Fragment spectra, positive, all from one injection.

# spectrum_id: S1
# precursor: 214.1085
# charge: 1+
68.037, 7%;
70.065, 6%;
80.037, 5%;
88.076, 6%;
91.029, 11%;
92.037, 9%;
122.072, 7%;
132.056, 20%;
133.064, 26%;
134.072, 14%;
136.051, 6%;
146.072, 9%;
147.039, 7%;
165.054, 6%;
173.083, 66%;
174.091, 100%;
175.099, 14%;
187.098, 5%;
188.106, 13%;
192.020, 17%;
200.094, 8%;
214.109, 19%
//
Ion formula C11H12N5+; adduct and structure open. Observed at 7.2 min.
Fragment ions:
- m/z 70.065 C4H8N+
- m/z 91.029 C5H3N2+
- m/z 122.072 C6H8N3+ (C5H4N2 lost)
- m/z 132.056 C7H6N3+ (C4H6N2 lost)
- m/z 133.064 C7H7N3+•
- m/z 134.072 C7H8N3+ (C4H4N2 lost)
- m/z 146.072 C8H8N3+ (C3H4N2 lost)
- m/z 173.083 C9H9N4+ (C2H3N lost)
- m/z 174.091 C9H10N4+•
- m/z 175.099 C9H11N4+ (C2HN lost)
- m/z 187.098 C10H11N4+ (HCN lost)
- m/z 188.106 C10H12N4+•
- m/z 200.094 C10H10N5+ (CH2 lost)
- m/z 214.109 C11H12N5+ precursor

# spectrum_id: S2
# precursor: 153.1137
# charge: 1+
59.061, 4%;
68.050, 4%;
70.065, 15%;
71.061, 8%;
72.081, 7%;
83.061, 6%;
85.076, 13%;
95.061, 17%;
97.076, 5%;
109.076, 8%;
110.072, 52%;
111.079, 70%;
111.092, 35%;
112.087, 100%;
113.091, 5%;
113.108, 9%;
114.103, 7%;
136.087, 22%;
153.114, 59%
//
Ion formula C7H13N4+; adduct and structure open. Observed at 7.1 min.
Fragment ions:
- m/z 59.061 C2H7N2+ (C5H6N2 lost)
- m/z 68.050 C4H6N+ (C3H7N3 lost)
- m/z 70.065 C4H8N+ (C3H5N3 lost)
- m/z 71.061 C3H7N2+ (C4H6N2 lost)
- m/z 72.081 C4H10N+ (C3H3N3 lost)
- m/z 83.061 C4H7N2+ (C3H6N2 lost)
- m/z 85.076 C4H9N2+ (C3H4N2 lost)
- m/z 95.061 C5H7N2+ (C2H6N2 lost)
- m/z 97.076 C5H9N2+ (C2H4N2 lost)
- m/z 109.076 C6H9N2+ (CH4N2 lost)
- m/z 110.072 C5H8N3+ (C2H5N lost)
- m/z 111.092 C6H11N2+ (CH2N2 lost)
- m/z 112.087 C5H10N3+ (C2H3N lost)
- m/z 113.108 C6H13N2+ (CN2 lost)
- m/z 114.103 C5H12N3+ (C2HN lost)
- m/z 136.087 C7H10N3+ (NH3 lost)
- m/z 153.114 C7H13N4+ precursor

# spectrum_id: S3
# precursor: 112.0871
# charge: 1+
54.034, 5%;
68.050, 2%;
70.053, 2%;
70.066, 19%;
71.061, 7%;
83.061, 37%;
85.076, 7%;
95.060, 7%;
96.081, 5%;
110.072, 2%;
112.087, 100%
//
Ion formula C5H10N3+; adduct and structure open. Observed at 7.2 min.
Fragment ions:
- m/z 54.034 C3H4N+ (C2H6N2 lost)
- m/z 68.050 C4H6N+ (CH4N2 lost)
- m/z 70.066 C4H8N+ (CH2N2 lost)
- m/z 71.061 C3H7N2+ (C2H3N lost)
- m/z 83.061 C4H7N2+ (CH3N lost)
- m/z 85.076 C4H9N2+ (HCN lost)
- m/z 95.060 C5H7N2+ (NH3 lost)
- m/z 112.087 C5H10N3+ precursor

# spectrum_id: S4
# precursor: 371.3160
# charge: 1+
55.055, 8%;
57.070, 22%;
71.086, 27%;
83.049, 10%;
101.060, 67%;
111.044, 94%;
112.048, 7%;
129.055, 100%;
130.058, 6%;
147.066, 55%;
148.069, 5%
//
[M+H]+, C22H42O4, CCCCC(CC)COC(=O)CCCCC(=O)OCC(CC)CCCC, Di(2-ethylhexyl) adipate [level 2]. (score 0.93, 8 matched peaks). Observed at 7.5 min.
Fragment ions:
- m/z 55.055 C4H7+
- m/z 57.070 C4H9+ (piece *CCCC)
- m/z 71.086 C5H11+
- m/z 83.049 C5H7O+
- m/z 101.060 C5H9O2+
- m/z 111.044 C6H7O2+
- m/z 129.055 C6H9O3+
- m/z 147.066 C6H11O4+

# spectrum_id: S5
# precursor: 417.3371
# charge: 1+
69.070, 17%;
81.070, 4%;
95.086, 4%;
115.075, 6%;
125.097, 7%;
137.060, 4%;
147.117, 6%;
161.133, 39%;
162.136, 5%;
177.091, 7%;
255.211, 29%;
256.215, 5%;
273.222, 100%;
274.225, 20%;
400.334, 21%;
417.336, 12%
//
[M+H]+ of C27H44O3. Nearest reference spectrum Tigogenin, CC1CCC2(OC1)OC1CC3C4CCC5CC(O)CCC5(C)C4CCC3(C)C1C2C; the fit is partial, so an isomer is as likely. Class: Prenol lipids. Observed at 6.9 min.
Fragment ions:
- m/z 69.070 C5H9+
- m/z 81.070 C6H9+
- m/z 95.086 C7H11+
- m/z 115.075 C6H11O2+
- m/z 125.097 C8H13O+
- m/z 147.117 C11H15+
- m/z 161.133 C12H17+
- m/z 255.211 C19H27+
- m/z 273.222 C19H29O+
- m/z 417.336 C27H45O3+ precursor

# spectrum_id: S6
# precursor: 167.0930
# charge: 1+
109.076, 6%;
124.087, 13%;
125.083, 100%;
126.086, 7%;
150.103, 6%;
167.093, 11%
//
Ion C7H11N4O+, likely [M+H]+ of C7H10N4O; structure open. Observed at 7.4 min.
Fragment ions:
- m/z 109.076 C6H9N2+ (CH2N2O lost)
- m/z 124.087 C6H10N3+ (HNCO lost)
- m/z 125.083 C5H9N4+ (C2H2O lost)
- m/z 167.093 C7H11N4O+ precursor
Chance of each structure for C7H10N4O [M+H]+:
- 0.06 CC(=O)Nc1nc(C)nc(C)n1 (in silico)
- 0.05 CC(=O)Nc1nnc(C)c(C)n1 (in silico)
- 0.04 N-[6-(methylamino)pyrimidin-4-yl]acetamide, CNc1cc(NC(C)=O)ncn1
- 0.85 not listed

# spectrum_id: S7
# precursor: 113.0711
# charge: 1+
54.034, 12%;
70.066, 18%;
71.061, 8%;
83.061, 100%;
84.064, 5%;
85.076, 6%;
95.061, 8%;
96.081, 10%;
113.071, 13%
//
Ion formula C5H9N2O+; adduct and structure open. Observed at 7.0 min.
Fragment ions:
- m/z 54.034 C3H4N+ (C2H5NO lost)
- m/z 70.066 C4H8N+ (HNCO lost)
- m/z 71.061 C3H7N2+ (C2H2O lost)
- m/z 83.061 C4H7N2+ (CH2O lost)
- m/z 85.076 C4H9N2+ (CO lost)
- m/z 95.061 C5H7N2+ (H2O lost)
- m/z 113.071 C5H9N2O+ precursor

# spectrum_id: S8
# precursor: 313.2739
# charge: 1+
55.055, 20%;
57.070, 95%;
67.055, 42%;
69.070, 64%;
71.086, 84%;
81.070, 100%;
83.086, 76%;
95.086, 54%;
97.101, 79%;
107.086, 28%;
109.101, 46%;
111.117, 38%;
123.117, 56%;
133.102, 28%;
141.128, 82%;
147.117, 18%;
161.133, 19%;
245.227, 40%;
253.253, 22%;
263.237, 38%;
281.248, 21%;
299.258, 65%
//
Ion formula C19H37O3+; adduct and structure open. Class: Fatty Acyls. Observed at 6.8 min.
Fragment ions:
- m/z 55.055 C4H7+
- m/z 57.070 C4H9+
- m/z 67.055 C5H7+
- m/z 69.070 C5H9+
- m/z 71.086 C5H11+
- m/z 81.070 C6H9+
- m/z 83.086 C6H11+
- m/z 95.086 C7H11+
- m/z 97.101 C7H13+
- m/z 107.086 C8H11+
- m/z 109.101 C8H13+
- m/z 111.117 C8H15+
- m/z 123.117 C9H15+
- m/z 133.102 C10H13+
- m/z 141.128 C9H17O+
- m/z 147.117 C11H15+
- m/z 161.133 C12H17+
- m/z 245.227 C18H29+ (CH8O3 lost)
- m/z 253.253 C17H33O+ (C2H4O2 lost)
- m/z 263.237 C18H31O+ (CH6O2 lost)
- m/z 281.248 C18H33O2+ (CH4O lost)
- m/z 299.258 C18H35O3+ (CH2 lost)

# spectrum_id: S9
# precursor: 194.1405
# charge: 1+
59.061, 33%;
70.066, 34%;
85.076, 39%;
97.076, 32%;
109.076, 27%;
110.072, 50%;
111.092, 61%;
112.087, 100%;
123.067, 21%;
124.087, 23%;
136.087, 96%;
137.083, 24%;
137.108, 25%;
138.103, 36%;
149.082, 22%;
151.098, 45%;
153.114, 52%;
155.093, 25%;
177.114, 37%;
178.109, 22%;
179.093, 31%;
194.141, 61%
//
Ion formula C9H16N5+; adduct and structure open. Observed at 7.5 min.
Fragment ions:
- m/z 59.061 C2H7N2+
- m/z 70.066 C4H8N+
- m/z 85.076 C4H9N2+
- m/z 97.076 C5H9N2+ (C4H7N3 lost)
- m/z 109.076 C6H9N2+ (C3H7N3 lost)
- m/z 110.072 C5H8N3+ (C4H8N2 lost)
- m/z 111.092 C6H11N2+ (C3H5N3 lost)
- m/z 112.087 C5H10N3+ (C4H6N2 lost)
- m/z 123.067 C5H7N4+ (C4H9N lost)
- m/z 124.087 C6H10N3+ (C3H6N2 lost)
- m/z 136.087 C7H10N3+ (C2H6N2 lost)
- m/z 137.083 C6H9N4+ (C3H7N lost)
- m/z 137.108 C8H13N2+ (CH3N3 lost)
- m/z 138.103 C7H12N3+ (C2H4N2 lost)
- m/z 149.082 C7H9N4+ (C2H7N lost)
- m/z 151.098 C7H11N4+ (C2H5N lost)
- m/z 153.114 C7H13N4+ (C2H3N lost)
- m/z 178.109 C8H12N5+ (CH4 lost)
- m/z 194.141 C9H16N5+ precursor

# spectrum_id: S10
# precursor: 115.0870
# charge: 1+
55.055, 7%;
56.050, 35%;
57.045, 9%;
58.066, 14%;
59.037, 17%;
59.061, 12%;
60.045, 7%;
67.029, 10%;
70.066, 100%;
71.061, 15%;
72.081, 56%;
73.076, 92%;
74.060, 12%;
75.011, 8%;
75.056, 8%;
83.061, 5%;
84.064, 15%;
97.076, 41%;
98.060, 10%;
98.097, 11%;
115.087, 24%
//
Ion C5H11N2O+, likely [M+H]+ of C5H10N2O; structure open. Observed at 7.3 min.
Fragment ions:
- m/z 55.055 C4H7+ (CH4N2O lost)
- m/z 56.050 C3H6N+ (C2H5NO lost)
- m/z 57.045 C2H5N2+ (C3H6O lost)
- m/z 58.066 C3H8N+ (C2H3NO lost)
- m/z 59.061 C2H7N2+ (C3H4O lost)
- m/z 60.045 C2H6NO+ (C3H5N lost)
- m/z 67.029 C3H3N2+ (C2H8O lost)
- m/z 70.066 C4H8N+ (CH3NO lost)
- m/z 71.061 C3H7N2+ (C2H4O lost)
- m/z 72.081 C4H10N+ (HNCO lost)
- m/z 73.076 C3H9N2+ (C2H2O lost)
- m/z 74.060 C3H8NO+ (C2H3N lost)
- m/z 75.056 C2H7N2O+ (C3H4 lost)
- m/z 83.061 C4H7N2+ (CH4O lost)
- m/z 97.076 C5H9N2+ (H2O lost)
- m/z 98.060 C5H8NO+ (NH3 lost)
- m/z 115.087 C5H11N2O+ precursor

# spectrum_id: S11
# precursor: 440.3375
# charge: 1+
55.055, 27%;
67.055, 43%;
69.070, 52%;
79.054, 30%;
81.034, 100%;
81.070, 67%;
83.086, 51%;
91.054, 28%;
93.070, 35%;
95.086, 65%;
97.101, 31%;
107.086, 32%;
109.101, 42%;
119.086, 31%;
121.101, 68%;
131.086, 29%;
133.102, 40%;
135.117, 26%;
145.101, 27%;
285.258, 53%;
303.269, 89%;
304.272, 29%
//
Ion C25H46NO5+, likely [M+NH4]+ of C25H42O5; structure open. Class: Fatty Acyls. Observed at 7.1 min.
Fragment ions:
- m/z 55.055 C4H7+
- m/z 67.055 C5H7+
- m/z 69.070 C5H9+
- m/z 79.054 C6H7+
- m/z 81.034 C5H5O+
- m/z 81.070 C6H9+
- m/z 83.086 C6H11+
- m/z 91.054 C7H7+
- m/z 93.070 C7H9+
- m/z 95.086 C7H11+
- m/z 97.101 C7H13+
- m/z 107.086 C8H11+
- m/z 109.101 C8H13+
- m/z 119.086 C9H11+
- m/z 121.101 C9H13+
- m/z 131.086 C10H11+
- m/z 133.102 C10H13+
- m/z 135.117 C10H15+
- m/z 145.101 C11H13+
- m/z 303.269 C21H35O+

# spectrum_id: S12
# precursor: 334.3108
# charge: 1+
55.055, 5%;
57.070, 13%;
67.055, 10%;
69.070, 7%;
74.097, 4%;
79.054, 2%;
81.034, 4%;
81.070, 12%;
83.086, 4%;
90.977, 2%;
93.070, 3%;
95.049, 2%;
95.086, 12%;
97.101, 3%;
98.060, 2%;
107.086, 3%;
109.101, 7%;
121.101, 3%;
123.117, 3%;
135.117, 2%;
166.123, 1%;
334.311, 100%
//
Ion formula C22H40NO+; adduct and structure open. Class: Fatty Acyls. Observed at 7.0 min.
Fragment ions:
- m/z 55.055 C4H7+
- m/z 57.070 C4H9+
- m/z 67.055 C5H7+
- m/z 69.070 C5H9+
- m/z 74.097 C4H12N+
- m/z 79.054 C6H7+
- m/z 81.034 C5H5O+
- m/z 81.070 C6H9+
- m/z 83.086 C6H11+
- m/z 93.070 C7H9+
- m/z 95.049 C6H7O+
- m/z 95.086 C7H11+
- m/z 97.101 C7H13+
- m/z 98.060 C5H8NO+
- m/z 107.086 C8H11+
- m/z 109.101 C8H13+
- m/z 121.101 C9H13+
- m/z 123.117 C9H15+
- m/z 135.117 C10H15+
- m/z 166.123 C10H16NO+
- m/z 334.311 C22H40NO+ precursor

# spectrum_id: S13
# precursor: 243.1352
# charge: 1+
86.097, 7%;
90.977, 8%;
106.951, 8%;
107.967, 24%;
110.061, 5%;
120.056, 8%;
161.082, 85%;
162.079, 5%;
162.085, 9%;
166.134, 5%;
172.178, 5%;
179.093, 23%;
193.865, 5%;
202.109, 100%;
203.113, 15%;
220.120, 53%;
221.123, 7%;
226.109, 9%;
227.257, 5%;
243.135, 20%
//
Ion formula C12H15N6+; adduct and structure open. Another ion of the same compound would help confirm this. Observed at 7.1 min.
Fragment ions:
- m/z 120.056 C6H6N3+
- m/z 161.082 C8H9N4+ (C4H6N2 lost)
- m/z 202.109 C10H12N5+ (C2H3N lost)
- m/z 226.109 C12H12N5+ (NH3 lost)
- m/z 243.135 C12H15N6+ precursor

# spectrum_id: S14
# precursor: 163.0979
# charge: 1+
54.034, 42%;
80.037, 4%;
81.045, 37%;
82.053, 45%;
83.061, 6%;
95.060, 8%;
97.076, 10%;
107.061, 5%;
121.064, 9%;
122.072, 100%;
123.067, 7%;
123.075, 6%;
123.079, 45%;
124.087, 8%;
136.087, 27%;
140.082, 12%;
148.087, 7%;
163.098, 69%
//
Ion formula C8H11N4+; adduct and structure open. Observed at 7.3 min.
Fragment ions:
- m/z 54.034 C3H4N+
- m/z 81.045 C4H5N2+ (C4H6N2 lost)
- m/z 83.061 C4H7N2+ (C4H4N2 lost)
- m/z 95.060 C5H7N2+ (C3H4N2 lost)
- m/z 97.076 C5H9N2+ (C3H2N2 lost)
- m/z 107.061 C6H7N2+ (C2H4N2 lost)
- m/z 122.072 C6H8N3+ (C2H3N lost)
- m/z 123.067 C5H7N4+ (C3H4 lost)
- m/z 123.079 C6H9N3+•
- m/z 124.087 C6H10N3+ (C2HN lost)
- m/z 136.087 C7H10N3+ (HCN lost)
- m/z 163.098 C8H11N4+ precursor

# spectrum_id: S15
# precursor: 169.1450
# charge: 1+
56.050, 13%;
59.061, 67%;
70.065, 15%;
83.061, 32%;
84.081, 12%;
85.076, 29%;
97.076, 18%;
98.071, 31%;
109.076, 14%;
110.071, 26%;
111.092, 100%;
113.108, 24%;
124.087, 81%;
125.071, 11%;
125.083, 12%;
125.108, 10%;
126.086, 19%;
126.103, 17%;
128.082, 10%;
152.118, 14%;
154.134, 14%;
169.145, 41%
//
Ion formula C8H17N4+; adduct and structure open. Observed at 7.3 min.
Fragment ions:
- m/z 56.050 C3H6N+
- m/z 59.061 C2H7N2+
- m/z 70.065 C4H8N+ (C4H9N3 lost)
- m/z 83.061 C4H7N2+ (C4H10N2 lost)
- m/z 84.081 C5H10N+ (C3H7N3 lost)
- m/z 85.076 C4H9N2+ (C4H8N2 lost)
- m/z 97.076 C5H9N2+ (C3H8N2 lost)
- m/z 98.071 C4H8N3+ (C4H9N lost)
- m/z 109.076 C6H9N2+ (C2H8N2 lost)
- m/z 110.071 C5H8N3+ (C3H9N lost)
- m/z 111.092 C6H11N2+ (C2H6N2 lost)
- m/z 113.108 C6H13N2+ (C2H4N2 lost)
- m/z 124.087 C6H10N3+ (C2H7N lost)
- m/z 125.083 C5H9N4+ (C3H8 lost)
- m/z 125.108 C7H13N2+ (CH4N2 lost)
- m/z 126.103 C6H12N3+ (C2H5N lost)
- m/z 152.118 C8H14N3+ (NH3 lost)
- m/z 169.145 C8H17N4+ precursor

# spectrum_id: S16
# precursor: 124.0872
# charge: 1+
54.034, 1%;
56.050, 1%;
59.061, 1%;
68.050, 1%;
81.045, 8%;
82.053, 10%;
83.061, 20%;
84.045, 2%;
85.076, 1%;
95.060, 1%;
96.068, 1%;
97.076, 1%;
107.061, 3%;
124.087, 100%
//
Ion formula C6H10N3+; adduct and structure open. Observed at 7.2 min.
Fragment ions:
- m/z 54.034 C3H4N+ (C3H6N2 lost)
- m/z 56.050 C3H6N+ (C3H4N2 lost)
- m/z 59.061 C2H7N2+ (C4H3N lost)
- m/z 68.050 C4H6N+ (C2H4N2 lost)
- m/z 81.045 C4H5N2+ (C2H5N lost)
- m/z 83.061 C4H7N2+ (C2H3N lost)
- m/z 85.076 C4H9N2+ (C2HN lost)
- m/z 95.060 C5H7N2+ (CH3N lost)
- m/z 97.076 C5H9N2+ (HCN lost)
- m/z 107.061 C6H7N2+ (NH3 lost)
- m/z 124.087 C6H10N3+ precursor

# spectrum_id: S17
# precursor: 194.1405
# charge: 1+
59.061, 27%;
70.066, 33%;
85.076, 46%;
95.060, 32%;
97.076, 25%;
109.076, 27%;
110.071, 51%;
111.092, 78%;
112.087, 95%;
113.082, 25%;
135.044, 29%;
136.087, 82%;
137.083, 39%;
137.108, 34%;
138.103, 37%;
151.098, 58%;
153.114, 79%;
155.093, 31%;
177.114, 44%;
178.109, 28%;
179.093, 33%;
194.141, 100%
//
Ion formula C9H16N5+; adduct and structure open. Observed at 7.2 min.
Fragment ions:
- m/z 59.061 C2H7N2+
- m/z 70.066 C4H8N+
- m/z 85.076 C4H9N2+
- m/z 95.060 C5H7N2+ (C4H9N3 lost)
- m/z 97.076 C5H9N2+ (C4H7N3 lost)
- m/z 109.076 C6H9N2+ (C3H7N3 lost)
- m/z 110.071 C5H8N3+ (C4H8N2 lost)
- m/z 111.092 C6H11N2+ (C3H5N3 lost)
- m/z 112.087 C5H10N3+ (C4H6N2 lost)
- m/z 113.082 C4H9N4+ (C5H7N lost)
- m/z 136.087 C7H10N3+ (C2H6N2 lost)
- m/z 137.083 C6H9N4+ (C3H7N lost)
- m/z 137.108 C8H13N2+ (CH3N3 lost)
- m/z 138.103 C7H12N3+ (C2H4N2 lost)
- m/z 151.098 C7H11N4+ (C2H5N lost)
- m/z 153.114 C7H13N4+ (C2H3N lost)
- m/z 178.109 C8H12N5+ (CH4 lost)
- m/z 194.141 C9H16N5+ precursor

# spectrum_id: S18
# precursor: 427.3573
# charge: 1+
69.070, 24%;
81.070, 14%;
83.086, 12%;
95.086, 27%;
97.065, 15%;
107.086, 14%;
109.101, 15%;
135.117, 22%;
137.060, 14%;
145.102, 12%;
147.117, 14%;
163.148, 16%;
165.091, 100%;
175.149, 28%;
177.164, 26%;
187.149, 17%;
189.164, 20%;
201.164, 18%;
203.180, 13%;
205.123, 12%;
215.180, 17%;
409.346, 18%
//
Ion formula C29H47O2+; adduct and structure open. Observed at 6.8 min.
Fragment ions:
- m/z 69.070 C5H9+
- m/z 81.070 C6H9+
- m/z 83.086 C6H11+
- m/z 95.086 C7H11+
- m/z 97.065 C6H9O+
- m/z 107.086 C8H11+
- m/z 109.101 C8H13+
- m/z 135.117 C10H15+
- m/z 137.060 C8H9O2+
- m/z 145.102 C11H13+
- m/z 147.117 C11H15+
- m/z 163.148 C12H19+
- m/z 165.091 C10H13O2+
- m/z 175.149 C13H19+
- m/z 177.164 C13H21+
- m/z 187.149 C14H19+
- m/z 189.164 C14H21+
- m/z 201.164 C15H21+
- m/z 203.180 C15H23+
- m/z 205.123 C13H17O2+
- m/z 215.180 C16H23+
Chance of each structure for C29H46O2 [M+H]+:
- 0.35 CC(C)=CCCC(C)=CCCC(C)CCCC1(C)CCc2c(C)c(O)c(C)c(C)c2O1
- 0.05 C=CC(C(C)CCC=C(C)CCCC(C)C)C1(C)CCc2c(C)c(O)c(C)c(C)c2O1
- 0.60 not listed

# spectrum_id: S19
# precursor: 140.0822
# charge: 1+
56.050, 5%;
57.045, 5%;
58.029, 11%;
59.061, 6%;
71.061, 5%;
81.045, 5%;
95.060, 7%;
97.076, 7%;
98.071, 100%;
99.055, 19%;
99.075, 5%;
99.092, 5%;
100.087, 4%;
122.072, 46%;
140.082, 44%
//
Ion C6H10N3O+, likely [M+H]+ of C6H9N3O; structure open. Class: Organonitrogen compounds. Observed at 7.2 min.
Fragment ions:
- m/z 56.050 C3H6N+ (C3H4N2O lost)
- m/z 57.045 C2H5N2+ (C4H5NO lost)
- m/z 58.029 C2H4NO+ (C4H6N2 lost)
- m/z 59.061 C2H7N2+ (C4H3NO lost)
- m/z 71.061 C3H7N2+ (C3H3NO lost)
- m/z 81.045 C4H5N2+ (C2H5NO lost)
- m/z 95.060 C5H7N2+ (CH3NO lost)
- m/z 97.076 C5H9N2+ (HNCO lost)
- m/z 98.071 C4H8N3+ (C2H2O lost)
- m/z 99.055 C4H7N2O+ (C2H3N lost)
- m/z 122.072 C6H8N3+ (H2O lost)
- m/z 140.082 C6H10N3O+ precursor

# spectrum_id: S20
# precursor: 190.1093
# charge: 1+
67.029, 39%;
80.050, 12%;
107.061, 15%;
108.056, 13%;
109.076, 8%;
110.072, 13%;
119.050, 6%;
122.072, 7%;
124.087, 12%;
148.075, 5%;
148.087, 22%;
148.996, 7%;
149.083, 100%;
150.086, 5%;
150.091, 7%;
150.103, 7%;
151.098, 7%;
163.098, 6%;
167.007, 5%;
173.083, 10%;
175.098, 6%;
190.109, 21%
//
Ion formula C9H12N5+; adduct and structure open. Observed at 7.4 min.
Fragment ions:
- m/z 67.029 C3H3N2+
- m/z 80.050 C5H6N+
- m/z 107.061 C6H7N2+ (C3H5N3 lost)
- m/z 108.056 C5H6N3+ (C4H6N2 lost)
- m/z 109.076 C6H9N2+ (C3H3N3 lost)
- m/z 110.072 C5H8N3+ (C4H4N2 lost)
- m/z 122.072 C6H8N3+ (C3H4N2 lost)
- m/z 124.087 C6H10N3+ (C3H2N2 lost)
- m/z 148.087 C8H10N3+ (CH2N2 lost)
- m/z 149.083 C7H9N4+ (C2H3N lost)
- m/z 150.103 C8H12N3+ (CN2 lost)
- m/z 151.098 C7H11N4+ (C2HN lost)
- m/z 163.098 C8H11N4+ (HCN lost)
- m/z 173.083 C9H9N4+ (NH3 lost)
- m/z 190.109 C9H12N5+ precursor

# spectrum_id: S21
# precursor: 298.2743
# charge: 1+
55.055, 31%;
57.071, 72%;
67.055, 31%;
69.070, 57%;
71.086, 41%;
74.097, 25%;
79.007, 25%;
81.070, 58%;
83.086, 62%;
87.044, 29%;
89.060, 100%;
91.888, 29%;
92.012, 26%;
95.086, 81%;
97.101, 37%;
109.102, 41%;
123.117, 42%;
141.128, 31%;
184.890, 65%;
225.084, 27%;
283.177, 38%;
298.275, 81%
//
Ion formula C18H36NO2+; adduct and structure open. Observed at 7.0 min.
Fragment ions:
- m/z 55.055 C4H7+
- m/z 57.071 C4H9+
- m/z 67.055 C5H7+
- m/z 69.070 C5H9+
- m/z 71.086 C5H11+
- m/z 81.070 C6H9+
- m/z 83.086 C6H11+
- m/z 87.044 C4H7O2+
- m/z 95.086 C7H11+
- m/z 97.101 C7H13+
- m/z 109.102 C8H13+
- m/z 123.117 C9H15+
- m/z 141.128 C9H17O+
- m/z 298.275 C18H36NO2+ precursor

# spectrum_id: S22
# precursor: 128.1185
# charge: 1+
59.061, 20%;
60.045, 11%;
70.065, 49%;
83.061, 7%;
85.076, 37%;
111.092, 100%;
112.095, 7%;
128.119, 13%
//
Ion formula C6H14N3+; adduct and structure open. Observed at 7.3 min.
Fragment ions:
- m/z 59.061 C2H7N2+ (C4H7N lost)
- m/z 70.065 C4H8N+ (C2H6N2 lost)
- m/z 83.061 C4H7N2+ (C2H7N lost)
- m/z 85.076 C4H9N2+ (C2H5N lost)
- m/z 111.092 C6H11N2+ (NH3 lost)
- m/z 128.119 C6H14N3+ precursor
Chance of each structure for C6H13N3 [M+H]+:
- 0.10 2-(2-methyl-4,5-dihydroimidazol-1-yl)ethanamine, CC1=NCCN1CCN
- 0.90 not listed

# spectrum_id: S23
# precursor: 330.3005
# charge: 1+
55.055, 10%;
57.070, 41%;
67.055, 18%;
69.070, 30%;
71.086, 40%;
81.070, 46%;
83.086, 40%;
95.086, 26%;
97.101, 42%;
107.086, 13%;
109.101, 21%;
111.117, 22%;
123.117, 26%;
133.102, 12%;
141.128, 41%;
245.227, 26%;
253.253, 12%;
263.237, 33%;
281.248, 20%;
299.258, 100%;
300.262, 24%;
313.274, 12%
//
Ion formula C19H40NO3+; adduct and structure open. Observed at 6.8 min.
Fragment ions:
- m/z 55.055 C4H7+
- m/z 57.070 C4H9+
- m/z 67.055 C5H7+
- m/z 69.070 C5H9+
- m/z 71.086 C5H11+
- m/z 81.070 C6H9+
- m/z 83.086 C6H11+
- m/z 95.086 C7H11+
- m/z 97.101 C7H13+
- m/z 107.086 C8H11+
- m/z 109.101 C8H13+
- m/z 111.117 C8H15+
- m/z 123.117 C9H15+
- m/z 133.102 C10H13+
- m/z 141.128 C9H17O+
- m/z 245.227 C18H29+ (CH11NO3 lost)
- m/z 253.253 C17H33O+ (C2H7NO2 lost)
- m/z 263.237 C18H31O+ (CH9NO2 lost)
- m/z 281.248 C18H33O2+ (CH7NO lost)
- m/z 299.258 C18H35O3+ (CH5N lost)
- m/z 313.274 C19H37O3+ (NH3 lost)

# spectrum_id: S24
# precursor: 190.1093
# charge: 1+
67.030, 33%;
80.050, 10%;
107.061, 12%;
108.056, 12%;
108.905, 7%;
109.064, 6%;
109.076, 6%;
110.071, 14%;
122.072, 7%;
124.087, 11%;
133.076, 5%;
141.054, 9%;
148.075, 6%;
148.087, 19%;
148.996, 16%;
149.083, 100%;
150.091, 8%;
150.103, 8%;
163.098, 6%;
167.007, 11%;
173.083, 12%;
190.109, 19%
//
Ion formula C9H12N5+; adduct and structure open. Observed at 7.1 min.
Fragment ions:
- m/z 67.030 C3H3N2+
- m/z 80.050 C5H6N+
- m/z 107.061 C6H7N2+ (C3H5N3 lost)
- m/z 108.056 C5H6N3+ (C4H6N2 lost)
- m/z 109.076 C6H9N2+ (C3H3N3 lost)
- m/z 110.071 C5H8N3+ (C4H4N2 lost)
- m/z 122.072 C6H8N3+ (C3H4N2 lost)
- m/z 124.087 C6H10N3+ (C3H2N2 lost)
- m/z 133.076 C8H9N2+ (CH3N3 lost)
- m/z 148.087 C8H10N3+ (CH2N2 lost)
- m/z 149.083 C7H9N4+ (C2H3N lost)
- m/z 150.103 C8H12N3+ (CN2 lost)
- m/z 163.098 C8H11N4+ (HCN lost)
- m/z 173.083 C9H9N4+ (NH3 lost)
- m/z 190.109 C9H12N5+ precursor

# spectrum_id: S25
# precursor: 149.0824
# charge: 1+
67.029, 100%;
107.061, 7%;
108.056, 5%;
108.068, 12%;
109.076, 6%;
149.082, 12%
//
Ion formula C7H9N4+; adduct and structure open. Observed at 7.3 min.
Fragment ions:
- m/z 67.029 C3H3N2+ (C4H6N2 lost)
- m/z 107.061 C6H7N2+ (CH2N2 lost)
- m/z 108.056 C5H6N3+ (C2H3N lost)
- m/z 108.068 C6H8N2+•
- m/z 109.076 C6H9N2+ (CN2 lost)
- m/z 149.082 C7H9N4+ precursor

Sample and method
Source: Homo sapiens
Mass spectrometer: Q Exactive
Preparation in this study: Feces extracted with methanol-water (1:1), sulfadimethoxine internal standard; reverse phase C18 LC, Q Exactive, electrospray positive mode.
This injection: material: feces; method: Q Exactive, C18 reverse phase, positive mode; treatment: vegan diet; material form: lyophilized; extract: methanol-water (1:1)
Dataset: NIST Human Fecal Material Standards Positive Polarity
